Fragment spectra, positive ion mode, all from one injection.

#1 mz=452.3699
95.0907   7; 113.0047   25; 123.0477   8; 129.0735   6; 137.0610   100 C8H9O2+; 138.0645   7; 161.0962   5 C11H13O+; 165.0926   8; 169.0327   11; 175.0094   4; 177.0902   11 C11H13O2+; 181.0816   4; 197.1357   4; 201.1592   4; 203.1034   4; 265.0963   4; 267.0799   4; 267.1351   6; 306.1476   4; 339.2892   10 C21H39O3+; 340.2811   6; 350.2360   4
-> Ion formula C27H50NO4+; adduct and structure open. (p = 0.91). tR 7.7 min.

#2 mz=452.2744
93.0746   8; 97.1025   8 C7H13+; 104.1104   65; 107.0891   7; 109.1067   10; 120.0930   7; 123.1199   12; 125.0016   54; 135.1186   19; 142.0307   11; 149.1326   9 C11H17+; 153.1347   8; 181.1041   8; 184.0745   63 C5H15NO4P+; 185.1377   9; 219.2084   7; 237.2213   6 C16H29O+; 280.2620   39 C18H34NO+; 281.2642   9; 311.2575   100 C19H35O3+; 312.2597   34; 413.2634   10
-> Ion formula C21H43NO7P+; adduct and structure open. Likely class: Glycerophospholipids. (p = 0.98). tR 6.1 min.

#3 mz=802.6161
339.2672   6 C24H35O+; 357.2768   100 C24H37O2+; 358.2804   24; 359.2832   4; 373.2711   4; 375.2873   12 C24H39O3+; 410.3265   11 C24H44NO4+; 411.3284   3; 413.2636   6; 415.2791   18; 433.2898   4
-> Ion formula C48H84NO8+; adduct and structure open. Another ion of the same compound would help confirm this. (p = 0.97). tR 6.2 min.

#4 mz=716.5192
81.0799   6; 87.0473   7; 95.0883   5; 109.1069   8; 116.0834   7; 120.0940   5; 133.1020   8 C10H13+; 146.9833   6 C4H4O4P+; 177.1142   10; 181.9643   5; 184.0750   100 C12H10NO+; 209.1185   8 C12H17O3+; 223.1048   5; 235.1494   6 C18H19+; 263.2287   11; 306.2570   5; 306.2867   13; 309.2936   6; 327.2253   8; 575.4474   5 C32H64O6P+; 575.4965   50; 576.5073   17
-> Ion formula C39H75NO8P+; adduct and structure open. Likely class: Glycerophospholipids. (p = 0.98). tR 8.9 min.

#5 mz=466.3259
98.9887   3; 155.0121   6; 294.3141   100 C20H40N+; 295.3168   20; 312.3246   20 C20H42NO+; 313.3277   5; 392.2897   3
-> Ion formula C23H49NO6P+; adduct and structure open. (p = 1.00). tR 7.3 min.

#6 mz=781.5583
184.0712   5; 247.1684   3; 309.2570   30 C23H33+; 310.2527   9; 311.2628   5; 337.2521   14 C24H33O+; 338.2617   4; 355.2627   58 C24H35O2+; 356.2643   17; 357.2804   4 C24H37O2+; 373.2736   100 C24H37O3+; 374.2747   36; 391.2814   49; 392.2483   5; 392.2816   11; 414.2726   5
-> Ion formula C48H77O8+; adduct and structure open. Likely class: Steroids and steroid derivatives. (p = 1.00). tR 5.9 min.

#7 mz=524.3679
98.9890   3; 104.1109   19; 125.0019   4; 155.0133   6; 173.0243   3; 184.0741   100 C5H15NO4P+; 185.0768   6; 341.3029   29; 342.3054   5; 354.2998   4; 524.3699   5 C26H55NO7P+ precursor
-> Ion formula C26H55NO7P+; adduct and structure open. Likely class: Glycerophospholipids. (p = 1.00). tR 7.4 min.

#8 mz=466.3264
95.0923   6; 98.1025   5; 98.9889   16; 109.1053   5; 124.0160   4 C2H7NO3P+; 136.0774   4; 142.0278   4; 155.0103   14 C3H8O5P+; 161.1346   3; 173.0224   3; 180.1763   3; 292.2987   100 C20H38N+; 293.3009   28; 294.3072   4; 296.2915   7; 310.3099   27 C20H40NO+; 311.3102   8; 327.2879   31 C20H39O3+; 328.2905   6; 427.2805   4; 447.3059   3
-> Ion C23H49NO6P+, likely [M+H]+ of C23H48NO6P; structure open. Likely class: Glycerophospholipids. (p = 0.95). tR 6.8 min.

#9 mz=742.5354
89.0661   8; 103.0825   10; 109.1062   16; 117.0943   15; 164.0099   9 C4H7NO4P+; 177.1117   10; 184.0759   100; 191.1330   9; 193.1448   8 C9H21O4+; 205.1455   10; 239.2365   13 C16H31O+; 265.2536   8 C18H33O+; 266.2537   10; 449.2746   7; 504.3007   8; 599.5101   10; 601.5247   50; 602.4678   8; 602.5208   25; 603.5308   15; 605.5384   8; 739.4622   8
-> phosphatidylethanolamine; PE 36:3; C41H76NO8P; [M+H]+. Only the total of carbons and double bonds is known. tR 9.5 min.

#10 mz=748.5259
89.0647   5; 109.1039   8; 117.0955   6; 129.0948   8; 133.0892   21 C9H11N+•; 147.1069   10; 153.0543   5 C8H9O3+; 155.1514   6; 169.0271   12 C4H10O5P+; 177.1156   10; 184.0734   100 C5H15NO4P+; 185.0764   13; 191.1084   7 C12H15O2+; 249.1753   5; 359.2408   6; 364.2353   6; 385.2694   47 C18H42O6P+; 386.2725   8; 433.2745   6; 502.2590   8; 745.4624   6; 748.5290   8 C43H75NO7P+ precursor
-> Tentative composition C43H75NO7P+. Likely class: Glycerophospholipids. (p = 0.64). tR 8.7 min.

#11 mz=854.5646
86.1012   7; 87.0489   10; 89.0663   6; 125.0921   7; 131.0757   7; 133.0848   11; 146.9905   6; 147.1021   23 C7H15O3+; 177.1131   12; 184.0473   8; 184.0745   100 C5H15NO4P+; 191.1322   24 C12H17NO+•; 193.1404   7; 249.1714   6 C12H25O5+; 256.1041   6; 267.1266   7; 497.3710   8; 511.2973   7 C31H44O4P+; 512.3193   6; 671.5016   6; 672.5153   7; 854.5580   13
-> Lipid: PC 42:10 (C50H80NO8P, [M+H]+). tR 8.9 min.

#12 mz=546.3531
86.1034   3; 104.1110   20; 105.1134   3; 125.0040   4; 146.9834   40 C4H4O4P+; 184.0744   100 C5H15NO4P+; 185.0778   7; 339.2883   13 C21H39O3+; 340.2877   5 C20H38NO3+; 485.2650   8; 546.3562   5 C28H53NO7P+ precursor
-> Ion formula C28H53NO7P+; adduct and structure open. (p = 1.00). tR 6.6 min.

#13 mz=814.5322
120.9667   17; 146.9844   8 C4H4O4P+; 164.0096   48 C2H8NNaO4P+; 184.0743   100; 185.0782   4; 195.1031   4; 443.2452   4; 487.2285   6; 627.5301   3; 651.5416   12; 652.5411   7; 673.5164   41; 674.5251   14; 675.5298   4; 692.5311   3; 771.5024   19; 772.4955   9 C42H72NNaO8P+ (C3H6 lost); 773.5120   3; 812.5410   3; 812.6110   4; 814.5347   36 C45H78NNaO8P+ precursor
-> Ion formula C45H78NNaO8P+; adduct and structure open. Likely class: Glycerophospholipids. (p = 0.97). tR 13.1 min.

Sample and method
Sample origin: Mus musculus
Mass spectrometer: maXis 4G
Extract: methanol-water (7:3)
Material: caecum
Treatment: taurocholic acid gavage
Title: Bile acids gavage experiment
